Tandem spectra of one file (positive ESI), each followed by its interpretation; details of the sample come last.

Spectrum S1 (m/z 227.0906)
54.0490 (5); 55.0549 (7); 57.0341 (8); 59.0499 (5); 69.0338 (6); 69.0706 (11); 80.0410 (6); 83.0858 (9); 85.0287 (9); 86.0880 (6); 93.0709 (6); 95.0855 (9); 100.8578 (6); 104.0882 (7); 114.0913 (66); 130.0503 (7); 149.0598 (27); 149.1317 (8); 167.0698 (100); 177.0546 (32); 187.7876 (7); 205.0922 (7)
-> Likely formula C11H14O5 ([M+H]+, ion C11H15O5+). Eluted at 2.1 min.
Annotated peaks: 177.0546 = C10H9O3+ (loss of CH6O2) | 167.0698 = C9H11O3+ (loss of C2H4O2) | 149.0598 = C9H9O2+ (loss of C2H6O3) | 95.0855 = C7H11+ | 93.0709 = C7H9+ | 85.0287 = C4H5O2+ | 83.0858 = C6H11+ | 69.0706 = C5H9+ | 69.0338 = C4H5O+ | 59.0499 = C3H7O+ | 57.0341 = C3H5O+ | 55.0549 = C4H7+

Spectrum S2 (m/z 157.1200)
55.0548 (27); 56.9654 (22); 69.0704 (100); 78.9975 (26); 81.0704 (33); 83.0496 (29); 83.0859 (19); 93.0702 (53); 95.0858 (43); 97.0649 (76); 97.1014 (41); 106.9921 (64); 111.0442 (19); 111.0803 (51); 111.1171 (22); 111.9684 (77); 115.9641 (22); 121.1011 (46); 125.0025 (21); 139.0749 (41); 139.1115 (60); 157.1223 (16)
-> Ion formula C9H17O2+; adduct and structure open. Eluted at 2.2 min.
Annotated peaks: 157.1223 = C9H17O2+ precursor | 139.1115 = C9H15O+ (loss of H2O) | 121.1011 = C9H13+ (loss of 2 H2O) | 111.1171 = C8H15+ (loss of CH2O2) | 111.0803 = C7H11O+ (loss of C2H6O) | 97.1014 = C7H13+ (loss of C2H4O2) | 97.0649 = C6H9O+ (loss of C3H8O) | 95.0858 = C7H11+ (loss of C2H6O2) | 93.0702 = C7H9+ (loss of C2H8O2) | 83.0859 = C6H11+ (loss of C3H6O2) | 83.0496 = C5H7O+ (loss of C4H10O) | 81.0704 = C6H9+ (loss of C3H8O2) | 69.0704 = C5H9+ (loss of C4H8O2) | 55.0548 = C4H7+

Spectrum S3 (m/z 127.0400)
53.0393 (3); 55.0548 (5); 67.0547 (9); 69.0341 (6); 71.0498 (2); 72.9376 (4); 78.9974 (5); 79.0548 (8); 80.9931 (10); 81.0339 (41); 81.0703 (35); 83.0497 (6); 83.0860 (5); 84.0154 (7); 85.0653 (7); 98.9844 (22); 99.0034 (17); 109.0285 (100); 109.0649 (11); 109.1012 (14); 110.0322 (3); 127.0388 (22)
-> Ion formula C6H7O3+; adduct and structure open. Eluted at 2.3 min.
Annotated peaks: 127.0388 = C6H7O3+ precursor | 109.0285 = C6H5O2+ (loss of H2O) | 83.0497 = C5H7O+ (loss of CO2) | 81.0339 = C5H5O+ (loss of CH2O2) | 69.0341 = C4H5O+ (loss of C2H2O2) | 55.0548 = C4H7+ (loss of C2O3)

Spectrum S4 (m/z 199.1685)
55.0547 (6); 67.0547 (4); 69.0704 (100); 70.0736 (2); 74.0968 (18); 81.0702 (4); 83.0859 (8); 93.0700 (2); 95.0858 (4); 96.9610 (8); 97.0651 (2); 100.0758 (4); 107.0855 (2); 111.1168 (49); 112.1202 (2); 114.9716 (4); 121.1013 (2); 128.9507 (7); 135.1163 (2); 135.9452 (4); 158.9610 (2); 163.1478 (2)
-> Likely formula C12H22O2 ([M+H]+, ion C12H23O2+). Eluted at 2.4 min.
Annotated peaks: 111.1168 = C8H15+ (loss of C4H8O2) | 83.0859 = C6H11+ | 69.0704 = C5H9+ | 67.0547 = C5H7+ | 55.0547 = C4H7+

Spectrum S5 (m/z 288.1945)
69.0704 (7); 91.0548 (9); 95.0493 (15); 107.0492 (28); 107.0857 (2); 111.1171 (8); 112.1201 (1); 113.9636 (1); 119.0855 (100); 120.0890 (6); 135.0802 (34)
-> Likely formula C18H22O2 ([M+NH4]+, ion C18H26NO2+). Class: Benzene and substituted derivatives. Eluted at 2.4 min.
Annotated peaks: 135.0802 = C9H11O+ | 119.0855 = C9H11+ | 111.1171 = C8H15+ | 107.0492 = C7H7O+ | 95.0493 = C6H7O+ | 91.0548 = C7H7+ | 69.0704 = C5H9+
Structure candidates for C18H22O2 [M+NH4]+, most likely first: Dicumyl peroxide, CC(C)(OOC(C)(C)c1ccccc1)c1ccccc1, p=10% | something else, p=90%

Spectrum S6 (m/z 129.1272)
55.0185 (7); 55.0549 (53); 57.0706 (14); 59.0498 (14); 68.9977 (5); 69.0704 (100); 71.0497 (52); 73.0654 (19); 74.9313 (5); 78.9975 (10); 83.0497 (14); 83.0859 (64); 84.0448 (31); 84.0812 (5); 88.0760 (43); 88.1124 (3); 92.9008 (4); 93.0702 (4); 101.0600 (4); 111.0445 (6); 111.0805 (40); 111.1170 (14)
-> Likely formula C8H16O ([M+H]+, ion C8H17O+). Eluted at 2.4 min.
Annotated peaks: 111.1170 = C8H15+ (loss of H2O) | 83.0859 = C6H11+ (loss of C2H6O) | 73.0654 = C4H9O+ (loss of C4H8) | 71.0497 = C4H7O+ (loss of C4H10) | 69.0704 = C5H9+ (loss of C3H8O) | 59.0498 = C3H7O+ (loss of C5H10) | 57.0706 = C4H9+ (loss of C4H8O) | 55.0549 = C4H7+ (loss of C4H10O)
Structure candidates for C8H16O [M+H]+, most likely first: 1-Octen-3-ol, C=CC(O)CCCCC, p=10% | 3,4-dimethylhexanal, CCC(C)C(C)CC=O, p=3% | something else, p=87%

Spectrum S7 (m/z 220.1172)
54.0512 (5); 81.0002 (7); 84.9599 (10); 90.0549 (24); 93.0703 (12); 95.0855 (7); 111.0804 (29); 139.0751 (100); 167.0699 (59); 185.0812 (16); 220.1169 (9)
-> Ion formula C9H18NO5+; adduct and structure open. Eluted at 2.6 min.
Annotated peaks: 220.1169 = C9H18NO5+ precursor | 185.0812 = C9H13O4+ (loss of H2O + NH3) | 167.0699 = C9H11O3+ (loss of 2 H2O + NH3) | 139.0751 = C8H11O2+ (loss of CH7NO3) | 111.0804 = C7H11O+ | 95.0855 = C7H11+ | 93.0703 = C7H9+

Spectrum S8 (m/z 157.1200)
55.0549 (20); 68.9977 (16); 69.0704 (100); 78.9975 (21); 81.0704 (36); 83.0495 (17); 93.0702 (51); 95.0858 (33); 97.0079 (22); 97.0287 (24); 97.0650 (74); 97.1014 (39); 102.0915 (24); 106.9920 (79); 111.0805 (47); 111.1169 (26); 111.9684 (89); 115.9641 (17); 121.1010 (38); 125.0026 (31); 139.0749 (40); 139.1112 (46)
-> Ion formula C9H17O2+; adduct and structure open. Eluted at 2.6 min.
Annotated peaks: 139.1112 = C9H15O+ (loss of H2O) | 121.1010 = C9H13+ (loss of 2 H2O) | 111.1169 = C8H15+ (loss of CH2O2) | 111.0805 = C7H11O+ (loss of C2H6O) | 97.1014 = C7H13+ (loss of C2H4O2) | 97.0650 = C6H9O+ (loss of C3H8O) | 95.0858 = C7H11+ (loss of C2H6O2) | 93.0702 = C7H9+ (loss of C2H8O2) | 83.0495 = C5H7O+ (loss of C4H10O) | 81.0704 = C6H9+ (loss of C3H8O2) | 69.0704 = C5H9+ (loss of C4H8O2) | 55.0549 = C4H7+

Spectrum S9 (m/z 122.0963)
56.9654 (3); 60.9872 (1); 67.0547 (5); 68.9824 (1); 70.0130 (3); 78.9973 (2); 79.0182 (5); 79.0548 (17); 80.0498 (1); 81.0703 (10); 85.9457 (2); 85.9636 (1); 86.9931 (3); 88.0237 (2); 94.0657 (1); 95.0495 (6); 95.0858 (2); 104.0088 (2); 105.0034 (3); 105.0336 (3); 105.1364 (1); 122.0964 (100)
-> Ion formula C8H12N+; adduct and structure open. Eluted at 2.7 min.
Annotated peaks: 122.0964 = C8H12N+ precursor | 95.0858 = C7H11+ (loss of HCN) | 94.0657 = C6H8N+ (loss of C2H4) | 81.0703 = C6H9+ (loss of C2H3N) | 80.0498 = C5H6N+ (loss of C3H6) | 79.0548 = C6H7+ (loss of C2H5N) | 67.0547 = C5H7+ (loss of C3H5N)

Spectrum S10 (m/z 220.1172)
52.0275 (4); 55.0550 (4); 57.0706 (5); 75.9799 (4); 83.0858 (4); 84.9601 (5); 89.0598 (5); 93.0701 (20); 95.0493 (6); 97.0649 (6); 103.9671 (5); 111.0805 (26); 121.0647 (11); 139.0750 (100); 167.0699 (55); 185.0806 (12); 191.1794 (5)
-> Likely formula C9H14O5 ([M+NH4]+, ion C9H18NO5+). Eluted at 3.1 min.
Annotated peaks: 185.0806 = C9H13O4+ (loss of H2O + NH3) | 167.0699 = C9H11O3+ (loss of 2 H2O + NH3) | 139.0750 = C8H11O2+ (loss of CH7NO3) | 121.0647 = C8H9O+ (loss of CH9NO4) | 111.0805 = C7H11O+ | 97.0649 = C6H9O+ | 95.0493 = C6H7O+ | 93.0701 = C7H9+ | 89.0598 = C4H9O2+ | 83.0858 = C6H11+ | 57.0706 = C4H9+ | 55.0550 = C4H7+
Structure candidates for C9H14O5 [M+NH4]+, most likely first: 4-oxononanedioic acid, O=C(O)CCCCC(=O)CCC(=O)O, p=8% | 5-oxononanedioic acid, O=C(O)CCCC(=O)CCCC(=O)O, p=5% | something else, p=87%

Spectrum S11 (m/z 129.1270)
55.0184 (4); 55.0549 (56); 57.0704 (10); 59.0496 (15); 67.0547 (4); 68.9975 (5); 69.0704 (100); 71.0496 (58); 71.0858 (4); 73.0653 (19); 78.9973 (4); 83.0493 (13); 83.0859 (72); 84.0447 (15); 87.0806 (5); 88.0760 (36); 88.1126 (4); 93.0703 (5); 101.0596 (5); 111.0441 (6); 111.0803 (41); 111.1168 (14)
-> Likely formula C8H16O ([M+H]+, ion C8H17O+). Eluted at 3.2 min.
Annotated peaks: 111.1168 = C8H15+ (loss of H2O) | 87.0806 = C5H11O+ (loss of C3H6) | 83.0859 = C6H11+ (loss of C2H6O) | 73.0653 = C4H9O+ (loss of C4H8) | 71.0496 = C4H7O+ (loss of C4H10) | 69.0704 = C5H9+ (loss of C3H8O) | 67.0547 = C5H7+ (loss of C3H10O) | 59.0496 = C3H7O+ (loss of C5H10) | 57.0704 = C4H9+ (loss of C4H8O) | 55.0549 = C4H7+ (loss of C4H10O)
Structure candidates for C8H16O [M+H]+, most likely first: 1-Octen-3-ol, C=CC(O)CCCCC, p=10% | 3,4-dimethylhexanal, CCC(C)C(C)CC=O, p=3% | something else, p=87%

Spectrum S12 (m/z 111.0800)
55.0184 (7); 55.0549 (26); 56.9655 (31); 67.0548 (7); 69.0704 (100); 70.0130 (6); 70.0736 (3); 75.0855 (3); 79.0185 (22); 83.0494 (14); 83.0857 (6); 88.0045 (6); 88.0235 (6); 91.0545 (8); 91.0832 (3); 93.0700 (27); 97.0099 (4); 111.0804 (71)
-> Ion formula C7H11O+; adduct and structure open. Eluted at 3.5 min.
Annotated peaks: 111.0804 = C7H11O+ precursor | 93.0700 = C7H9+ (loss of H2O) | 83.0857 = C6H11+ (loss of CO) | 83.0494 = C5H7O+ (loss of C2H4) | 69.0704 = C5H9+ (loss of C2H2O) | 67.0548 = C5H7+ (loss of C2H4O) | 55.0549 = C4H7+ (loss of C3H4O) | 55.0184 = C3H3O+ (loss of C4H8)

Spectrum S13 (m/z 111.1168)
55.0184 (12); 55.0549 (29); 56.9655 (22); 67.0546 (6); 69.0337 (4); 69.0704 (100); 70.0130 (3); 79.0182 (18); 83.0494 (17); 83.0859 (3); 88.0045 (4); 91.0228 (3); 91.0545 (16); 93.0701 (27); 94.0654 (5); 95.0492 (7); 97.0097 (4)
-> Ion formula C8H15+; adduct and structure open. Eluted at 3.6 min.
Annotated peaks: 69.0704 = C5H9+ (loss of C3H6) | 67.0546 = C5H7+ (loss of C3H8) | 55.0549 = C4H7+ (loss of C4H8)

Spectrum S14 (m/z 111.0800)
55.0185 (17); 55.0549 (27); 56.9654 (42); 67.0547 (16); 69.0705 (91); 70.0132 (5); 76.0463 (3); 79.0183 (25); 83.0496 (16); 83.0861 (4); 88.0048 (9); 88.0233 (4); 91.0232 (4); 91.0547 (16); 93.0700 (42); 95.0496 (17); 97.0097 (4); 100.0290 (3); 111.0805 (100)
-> Ion formula C7H11O+; adduct and structure open. Eluted at 3.9 min.
Annotated peaks: 111.0805 = C7H11O+ precursor | 95.0496 = C6H7O+ (loss of CH4) | 93.0700 = C7H9+ (loss of H2O) | 83.0861 = C6H11+ (loss of CO) | 83.0496 = C5H7O+ (loss of C2H4) | 69.0705 = C5H9+ (loss of C2H2O) | 67.0547 = C5H7+ (loss of C2H4O) | 55.0549 = C4H7+ (loss of C3H4O) | 55.0185 = C3H3O+ (loss of C4H8)
Structure candidates for C7H10O [M+H]+, most likely first: 4-methylhexa-3,5-dien-2-one, C=CC(C)=CC(C)=O, p=5% | hepta-3,5-dien-2-one, CC=CC=CC(C)=O, p=5% | something else, p=90%

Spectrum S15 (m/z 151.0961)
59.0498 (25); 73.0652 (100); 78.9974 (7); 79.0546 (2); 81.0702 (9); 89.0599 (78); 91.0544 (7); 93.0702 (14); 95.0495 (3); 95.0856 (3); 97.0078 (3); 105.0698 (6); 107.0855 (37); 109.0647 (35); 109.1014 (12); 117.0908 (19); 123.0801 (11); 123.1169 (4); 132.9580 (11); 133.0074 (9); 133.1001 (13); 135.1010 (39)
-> Likely formula C6H14O4 ([M+H]+, ion C6H15O4+). Eluted at 4.0 min.
Annotated peaks: 89.0599 = C4H9O2+ (loss of C2H6O2) | 73.0652 = C4H9O+ (loss of C2H6O3) | 59.0498 = C3H7O+ (loss of C3H8O3)
Structure candidates for C6H14O4 [M+H]+, most likely first: Triethylene glycol, OCCOCCOCCO, p=26% | 1-ethoxy-2-(2-hydroperoxyethoxy)ethane, CCOCCOCCOO, p=13% | something else, p=61%

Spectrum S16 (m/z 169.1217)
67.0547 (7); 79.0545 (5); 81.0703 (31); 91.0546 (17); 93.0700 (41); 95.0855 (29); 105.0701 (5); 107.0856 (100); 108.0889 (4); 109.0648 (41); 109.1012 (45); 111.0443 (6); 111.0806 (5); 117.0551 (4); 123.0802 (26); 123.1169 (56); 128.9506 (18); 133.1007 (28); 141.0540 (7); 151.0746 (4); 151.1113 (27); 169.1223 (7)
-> Likely formula C10H16O2 ([M+H]+, ion C10H17O2+). Eluted at 4.4 min.
Annotated peaks: 169.1223 = C10H17O2+ precursor | 151.1113 = C10H15O+ (loss of H2O) | 133.1007 = C10H13+ (loss of 2 H2O) | 123.1169 = C9H15+ (loss of CH2O2) | 123.0802 = C8H11O+ (loss of C2H6O) | 111.0806 = C7H11O+ (loss of C3H6O) | 111.0443 = C6H7O2+ (loss of C4H10) | 109.1012 = C8H13+ (loss of C2H4O2) | 109.0648 = C7H9O+ (loss of C3H8O) | 107.0856 = C8H11+ (loss of C2H6O2) | 105.0701 = C8H9+ (loss of C2H8O2) | 95.0855 = C7H11+ (loss of C3H6O2) | 93.0700 = C7H9+ (loss of C3H8O2) | 91.0546 = C7H7+ (loss of C3H10O2) | 81.0703 = C6H9+ (loss of C4H8O2) | 79.0545 = C6H7+ (loss of C4H10O2) | 67.0547 = C5H7+

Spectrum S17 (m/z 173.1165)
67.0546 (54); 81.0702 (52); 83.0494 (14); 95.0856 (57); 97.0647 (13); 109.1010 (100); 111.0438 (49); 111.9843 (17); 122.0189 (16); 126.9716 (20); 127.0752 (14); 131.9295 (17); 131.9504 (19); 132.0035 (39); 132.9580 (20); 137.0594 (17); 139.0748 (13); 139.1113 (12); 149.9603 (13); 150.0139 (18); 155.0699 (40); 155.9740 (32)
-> Likely formula C9H16O3 ([M+H]+, ion C9H17O3+). Eluted at 4.5 min.
Annotated peaks: 139.0748 = C8H11O2+ (loss of CH6O) | 127.0752 = C7H11O2+ (loss of C2H6O) | 111.0438 = C6H7O2+ (loss of C3H10O) | 109.1010 = C8H13+ (loss of CH2O2 + H2O) | 97.0647 = C6H9O+ (loss of C3H8O2) | 95.0856 = C7H11+ (loss of C2H6O3) | 83.0494 = C5H7O+ (loss of C4H10O2) | 81.0702 = C6H9+ (loss of C3H8O3) | 67.0546 = C5H7+
Structure candidates for C9H16O3 [M+H]+, most likely first: Hexacyclonate, O=C(O)CC1(CO)CCCCC1, p=7% | 2-hydroxy-1,2,3-trimethylcyclopentane-1-carboxylic acid, CC1CCC(C)(C(=O)O)C1(C)O, p=4% | 6-hydroxy-2,2-dimethylcyclohexane-1-carboxylic acid, CC1(C)CCCC(O)C1C(=O)O, p=3% | something else, p=86%

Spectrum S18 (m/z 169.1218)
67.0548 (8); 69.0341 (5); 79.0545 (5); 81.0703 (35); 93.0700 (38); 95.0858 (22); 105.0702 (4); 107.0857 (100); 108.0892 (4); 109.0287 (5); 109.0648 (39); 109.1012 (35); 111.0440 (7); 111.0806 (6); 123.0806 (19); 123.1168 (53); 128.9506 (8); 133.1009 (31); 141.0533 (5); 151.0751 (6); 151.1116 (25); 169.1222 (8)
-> Likely formula C10H16O2 ([M+H]+, ion C10H17O2+). Eluted at 4.8 min.
Annotated peaks: 169.1222 = C10H17O2+ precursor | 151.1116 = C10H15O+ (loss of H2O) | 133.1009 = C10H13+ (loss of 2 H2O) | 123.1168 = C9H15+ (loss of CH2O2) | 123.0806 = C8H11O+ (loss of C2H6O) | 111.0806 = C7H11O+ (loss of C3H6O) | 111.0440 = C6H7O2+ (loss of C4H10) | 109.1012 = C8H13+ (loss of C2H4O2) | 109.0648 = C7H9O+ (loss of C3H8O) | 107.0857 = C8H11+ (loss of C2H6O2) | 105.0702 = C8H9+ (loss of C2H8O2) | 95.0858 = C7H11+ (loss of C3H6O2) | 93.0700 = C7H9+ (loss of C3H8O2) | 81.0703 = C6H9+ (loss of C4H8O2) | 79.0545 = C6H7+ (loss of C4H10O2) | 69.0341 = C4H5O+ | 67.0548 = C5H7+

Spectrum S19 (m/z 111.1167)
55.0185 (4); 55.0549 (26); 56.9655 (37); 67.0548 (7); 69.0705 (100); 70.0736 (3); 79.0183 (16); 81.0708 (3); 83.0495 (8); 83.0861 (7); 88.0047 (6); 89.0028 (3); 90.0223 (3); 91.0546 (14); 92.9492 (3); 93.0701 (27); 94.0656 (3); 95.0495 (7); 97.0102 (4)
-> Ion formula C8H15+; adduct and structure open. Eluted at 5.4 min.
Annotated peaks: 83.0861 = C6H11+ (loss of C2H4) | 69.0705 = C5H9+ (loss of C3H6) | 67.0548 = C5H7+ (loss of C3H8) | 55.0549 = C4H7+ (loss of C4H8)

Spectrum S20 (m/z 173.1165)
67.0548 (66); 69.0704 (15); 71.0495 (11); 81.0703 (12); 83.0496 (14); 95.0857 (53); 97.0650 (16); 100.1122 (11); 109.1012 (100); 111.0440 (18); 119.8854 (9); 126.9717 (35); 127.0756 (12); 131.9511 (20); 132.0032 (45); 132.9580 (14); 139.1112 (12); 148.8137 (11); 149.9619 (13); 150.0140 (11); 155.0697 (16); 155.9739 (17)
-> Likely formula C9H16O3 ([M+H]+, ion C9H17O3+). Eluted at 6.1 min.
Annotated peaks: 127.0756 = C7H11O2+ (loss of C2H6O) | 111.0440 = C6H7O2+ (loss of C3H10O) | 109.1012 = C8H13+ (loss of CH2O2 + H2O) | 97.0650 = C6H9O+ (loss of C3H8O2) | 95.0857 = C7H11+ (loss of C2H6O3) | 83.0496 = C5H7O+ (loss of C4H10O2) | 81.0703 = C6H9+ (loss of C3H8O3) | 71.0495 = C4H7O+ | 69.0704 = C5H9+ | 67.0548 = C5H7+

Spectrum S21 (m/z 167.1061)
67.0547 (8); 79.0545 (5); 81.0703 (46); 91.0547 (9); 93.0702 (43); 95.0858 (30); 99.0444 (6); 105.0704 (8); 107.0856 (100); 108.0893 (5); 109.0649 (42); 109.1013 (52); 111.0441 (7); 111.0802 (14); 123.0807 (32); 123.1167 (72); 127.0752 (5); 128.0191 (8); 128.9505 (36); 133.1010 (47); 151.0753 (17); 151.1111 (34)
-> Likely formula C10H14O2 ([M+H]+, ion C10H15O2+). Eluted at 6.8 min.
Annotated peaks: 151.0753 = C9H11O2+ (loss of CH4) | 127.0752 = C7H11O2+ (loss of C3H4) | 123.1167 = C9H15+ (loss of CO2) | 123.0807 = C8H11O+ (loss of C2H4O) | 111.0802 = C7H11O+ (loss of C3H4O) | 111.0441 = C6H7O2+ (loss of C4H8) | 109.1013 = C8H13+ (loss of C2H2O2) | 109.0649 = C7H9O+ (loss of C3H6O) | 107.0856 = C8H11+ (loss of C2H4O2) | 105.0704 = C8H9+ (loss of C2H6O2) | 99.0444 = C5H7O2+ (loss of C5H8) | 95.0858 = C7H11+ (loss of C3H4O2) | 93.0702 = C7H9+ (loss of C3H6O2) | 91.0547 = C7H7+ (loss of C3H8O2) | 81.0703 = C6H9+ (loss of C4H6O2) | 79.0545 = C6H7+ (loss of C4H8O2) | 67.0547 = C5H7+
Structure candidates for C10H14O2 [M+H]+, most likely first: Nepetalactone, CC1=COC(=O)C2C(C)CCC12, p=7% | Wine lactone, CC1=CC2OC(=O)C(C)C2CC1, p=4% | something else, p=89%

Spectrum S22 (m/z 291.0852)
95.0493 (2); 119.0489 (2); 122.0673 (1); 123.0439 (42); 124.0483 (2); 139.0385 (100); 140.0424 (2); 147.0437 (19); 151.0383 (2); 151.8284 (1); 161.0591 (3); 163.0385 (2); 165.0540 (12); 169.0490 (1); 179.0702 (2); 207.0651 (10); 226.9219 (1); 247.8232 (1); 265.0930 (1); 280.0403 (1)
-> Level 2: epicatechin | C15H14O6 | [M+H]+ | Oc1cc(O)c2c(c1)OC(c1ccc(O)c(O)c1)C(O)C2 Could also be 3`,4,4`,5,7-Pentahydroxyflavan (Oc1cc(O)c2c(c1)OC(c1ccc(O)c(O)c1)CC2O). Eluted at 7.0 min.
Annotated peaks: 207.0651 = C11H11O4+ (loss of C4H4O2) | 179.0702 = C10H11O3+ | 169.0490 = C8H9O4+ | 165.0540 = C9H9O3+ | 163.0385 = C9H7O3+ | 161.0591 = C10H9O2+ | 151.0383 = C8H7O3+ | 147.0437 = C9H7O2+ | 139.0385 = C7H7O3+ | 123.0439 = C7H7O2+ | 119.0489 = C8H7O+ | 95.0493 = C6H7O+

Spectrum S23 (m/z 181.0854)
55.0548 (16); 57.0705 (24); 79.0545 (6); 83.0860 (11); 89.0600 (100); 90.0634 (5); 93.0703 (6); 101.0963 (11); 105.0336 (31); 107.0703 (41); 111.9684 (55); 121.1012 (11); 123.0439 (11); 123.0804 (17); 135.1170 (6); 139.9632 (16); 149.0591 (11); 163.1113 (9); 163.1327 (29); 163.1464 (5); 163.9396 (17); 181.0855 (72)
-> Likely formula C10H12O3 ([M+H]+, ion C10H13O3+). Eluted at 7.2 min.
Annotated peaks: 181.0855 = C10H13O3+ precursor | 149.0591 = C9H9O2+ (loss of CH4O) | 123.0804 = C8H11O+ (loss of C2H2O2) | 123.0439 = C7H7O2+ (loss of C3H6O) | 105.0336 = C7H5O+ (loss of C3H8O2) | 93.0703 = C7H9+ (loss of C3H4O3) | 89.0600 = C4H9O2+ (loss of C6H4O) | 83.0860 = C6H11+ (loss of C4H2O3) | 79.0545 = C6H7+ | 57.0705 = C4H9+ | 55.0548 = C4H7+

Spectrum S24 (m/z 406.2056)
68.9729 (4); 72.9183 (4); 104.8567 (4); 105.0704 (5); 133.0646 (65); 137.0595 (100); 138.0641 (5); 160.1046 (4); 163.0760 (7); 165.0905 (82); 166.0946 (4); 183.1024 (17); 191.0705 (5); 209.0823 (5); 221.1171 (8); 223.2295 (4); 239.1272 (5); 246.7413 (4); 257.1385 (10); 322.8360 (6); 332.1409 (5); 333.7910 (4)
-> Likely formula C18H28O9 ([M+NH4]+, ion C18H32NO9+). Eluted at 7.2 min.
Annotated peaks: 257.1385 = C13H21O5+ | 239.1272 = C13H19O4+ | 221.1171 = C13H17O3+ | 191.0705 = C11H11O3+ | 183.1024 = C10H15O3+ | 165.0905 = C10H13O2+ | 163.0760 = C10H11O2+ | 137.0595 = C8H9O2+ | 133.0646 = C9H9O+ | 105.0704 = C8H9+
Structure candidates for C18H28O9 [M+NH4]+, most likely first: COc1cc(CCCO)ccc1OC(CO)COC1OCC(O)C(O)C1O, p=48% | something else, p=52%

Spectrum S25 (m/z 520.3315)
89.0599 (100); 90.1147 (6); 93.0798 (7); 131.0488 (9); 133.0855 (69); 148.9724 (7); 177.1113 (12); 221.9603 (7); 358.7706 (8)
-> C22H46O12, seen as [M+NH4]+; assigned to undecaethylene glycol, OCCOCCOCCOCCOCCOCCOCCOCCOCCOCCOCCO. Eluted at 7.3 min.
Annotated peaks: 177.1113 = C8H17O4+ from *CCOCCOCCOCCO | 148.9724 = C3HO7+ | 133.0855 = C6H13O3+ from *CCOCCOCCO | 131.0488 = C9H7O+ | 89.0599 = C4H9O2+ from *CCOCCO
Structure candidates for C22H46O12 [M+NH4]+, most likely first: undecaethylene glycol, OCCOCCOCCOCCOCCOCCOCCOCCOCCOCCOCCO, p=93% | something else, p=7%

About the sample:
The study covers: Bacteria, Fungi
MS platform: Q Exactive Plus
Sample: material: building material coupon swab; setting: high humidity chamber (94% relative humidity)
Dataset: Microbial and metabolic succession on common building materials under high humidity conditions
